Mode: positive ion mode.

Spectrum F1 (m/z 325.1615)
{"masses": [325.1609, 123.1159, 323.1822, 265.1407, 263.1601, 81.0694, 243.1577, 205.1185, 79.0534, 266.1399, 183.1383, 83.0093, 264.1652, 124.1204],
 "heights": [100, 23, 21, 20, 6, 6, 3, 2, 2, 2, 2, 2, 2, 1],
 "assignment": ["C15H26NaO6+ (precursor)", "C9H15+", "", "C13H22NaO4+", "C14H24NaO3+", "C6H9+", "C13H23O4+", "C11H18NaO2+", "C6H7+", "", "C11H19O2+", "C2H4NaO2+", "", ""]}
ID: C15H26NaO6+; most likely C15H26O6 as [M+Na]+. No structure assigned. Elutes at 197 s.
Ranked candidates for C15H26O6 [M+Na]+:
  0.08 2,2-bis(acetyloxymethyl)heptyl acetate, CCCCCC(COC(C)=O)(COC(C)=O)COC(C)=O
  0.08 (3,6-diacetyloxy-2,4-dimethylheptyl) acetate, CC(=O)OCC(C)C(OC(C)=O)C(C)CC(C)OC(C)=O
  0.84 none of these

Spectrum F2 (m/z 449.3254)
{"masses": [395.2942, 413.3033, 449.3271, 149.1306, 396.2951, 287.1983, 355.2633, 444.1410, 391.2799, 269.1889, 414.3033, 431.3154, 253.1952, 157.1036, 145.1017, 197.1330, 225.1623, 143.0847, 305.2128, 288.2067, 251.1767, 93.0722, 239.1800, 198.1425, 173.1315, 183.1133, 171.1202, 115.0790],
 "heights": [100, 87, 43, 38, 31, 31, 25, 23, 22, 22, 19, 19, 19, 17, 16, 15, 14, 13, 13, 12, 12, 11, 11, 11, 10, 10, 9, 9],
 "assignment": ["C27H39O2+", "C27H41O3+", "C27H45O5+ (precursor)", "", "", "", "C24H35O2+", "", "", "", "", "C27H43O4+", "", "", "C11H13+", "", "C17H21+", "C11H11+", "", "C19H28O2+•", "", "", "", "", "C13H17+", "", "", ""]}
ID: Composition C27H45O5+; not identified further. Class: Steroids and steroid derivatives. Elutes at 207 s.

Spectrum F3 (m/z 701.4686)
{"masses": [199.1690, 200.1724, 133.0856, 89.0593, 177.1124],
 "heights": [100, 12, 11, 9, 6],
 "assignment": ["C12H23O2+", "", "C6H13O3+", "C4H9O2+", "C8H17O4+"]}
ID: Composition C34H69O14+; not identified further. Elutes at 217 s.

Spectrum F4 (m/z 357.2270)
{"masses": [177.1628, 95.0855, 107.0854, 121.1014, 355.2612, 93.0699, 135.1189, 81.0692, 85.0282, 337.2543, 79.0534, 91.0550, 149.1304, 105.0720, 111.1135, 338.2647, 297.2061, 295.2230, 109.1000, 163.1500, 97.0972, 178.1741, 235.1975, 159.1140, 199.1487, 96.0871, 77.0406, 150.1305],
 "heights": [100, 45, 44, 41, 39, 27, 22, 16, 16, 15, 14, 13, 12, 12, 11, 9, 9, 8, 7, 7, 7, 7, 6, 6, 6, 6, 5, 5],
 "assignment": ["C13H21+", "C7H11+", "C8H11+", "C9H13+", "", "C7H9+", "", "C6H9+", "C4H5O2+", "", "C6H7+", "", "", "", "", "", "C17H29O4+", "", "C8H13+", "", "", "", "", "", "", "", "", ""]}
ID: C19H33O6+; most likely C19H32O6 as [M+H]+. No structure assigned. Elutes at 228 s.

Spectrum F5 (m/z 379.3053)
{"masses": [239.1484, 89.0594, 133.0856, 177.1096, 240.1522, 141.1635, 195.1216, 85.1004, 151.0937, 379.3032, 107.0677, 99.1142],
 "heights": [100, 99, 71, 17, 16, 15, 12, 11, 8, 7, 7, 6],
 "assignment": ["C10H23O6+", "C4H9O2+", "C6H13O3+", "", "", "C10H21+", "C8H19O5+", "C6H13+", "", "C20H43O6+ (precursor)", "", ""]}
ID: C20H43O6+; most likely C20H42O6 as [M+H]+. No structure assigned. Elutes at 235 s.
Ranked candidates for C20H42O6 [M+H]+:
  0.43 2-[2-[2-[2-(2-decoxyethoxy)ethoxy]ethoxy]ethoxy]ethanol, CCCCCCCCCCOCCOCCOCCOCCOCCO
  0.17 CCCCCCCCC(C)OCCOCCOCCOCCOCCO
  0.04 CCCCCCC(C)CCOCCOCCOCCOCCOCCO
  0.36 none of these

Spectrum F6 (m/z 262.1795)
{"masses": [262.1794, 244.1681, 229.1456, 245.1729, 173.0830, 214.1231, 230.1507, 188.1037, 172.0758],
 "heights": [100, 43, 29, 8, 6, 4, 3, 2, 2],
 "assignment": ["C16H24NO2+ (precursor)", "C16H22NO+", "C15H19NO+•", "", "C11H11NO+•", "", "", "", ""]}
ID: C16H24NO2+; most likely C16H23NO2 as [M+H]+. No structure assigned. Elutes at 240 s.

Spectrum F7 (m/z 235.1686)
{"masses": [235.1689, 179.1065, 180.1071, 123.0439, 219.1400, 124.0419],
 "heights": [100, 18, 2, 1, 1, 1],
 "assignment": ["C15H23O2+ (precursor)", "C11H15O2+ (*c1cc(C=O)cc(C(C)(C)C)c1O)", "", "C7H7O2+", "", ""]}
ID: C15H22O2, seen as [M+H]+; assigned to 3,5-Ditert-butyl-4-hydroxybenzaldehyde, CC(C)(C)c1cc(C=O)cc(C(C)(C)C)c1O. Elutes at 271 s.
Ranked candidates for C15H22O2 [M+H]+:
  0.91 3,5-Ditert-butyl-4-hydroxybenzaldehyde, CC(C)(C)c1cc(C=O)cc(C(C)(C)C)c1O
  0.05 3,5-Di-tert-butylsalicylaldehyde, CC(C)(C)c1cc(C=O)c(O)c(C(C)(C)C)c1
  0.04 none of these

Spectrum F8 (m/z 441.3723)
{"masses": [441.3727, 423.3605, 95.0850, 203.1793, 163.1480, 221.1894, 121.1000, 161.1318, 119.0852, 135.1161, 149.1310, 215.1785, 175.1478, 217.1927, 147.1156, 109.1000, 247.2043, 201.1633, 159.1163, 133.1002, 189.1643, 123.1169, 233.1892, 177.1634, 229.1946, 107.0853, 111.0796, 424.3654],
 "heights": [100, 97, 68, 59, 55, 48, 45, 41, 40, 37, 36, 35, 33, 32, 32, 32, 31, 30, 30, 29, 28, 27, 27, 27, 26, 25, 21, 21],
 "assignment": ["C30H49O2+ (precursor)", "C30H47O+", "C7H11+", "C15H23+", "C12H19+", "C15H25O+", "C9H13+", "C12H17+", "C9H11+", "C10H15+", "", "C16H23+", "C13H19+", "", "C11H15+", "C8H13+", "C17H27O+", "C15H21+", "C12H15+", "C10H13+", "", "C9H15+", "C16H25O+", "C13H21+", "C17H25+", "C8H11+", "C7H11O+", ""]}
ID: Composition C30H49O2+; not identified further. Elutes at 315 s.

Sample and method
Organism or sample type: Homo sapiens
Acquired on: maXis
Study design: Fecal swab extracts from American Gut participants were profiled by untargeted LC-MS/MS. The design compares people who eat more than 30 types of plants per week with those who eat fewer than 10.
Extract: 90% ethanol-water
Material: feces (swab extract)
Project: AMG Veg 500 09222016
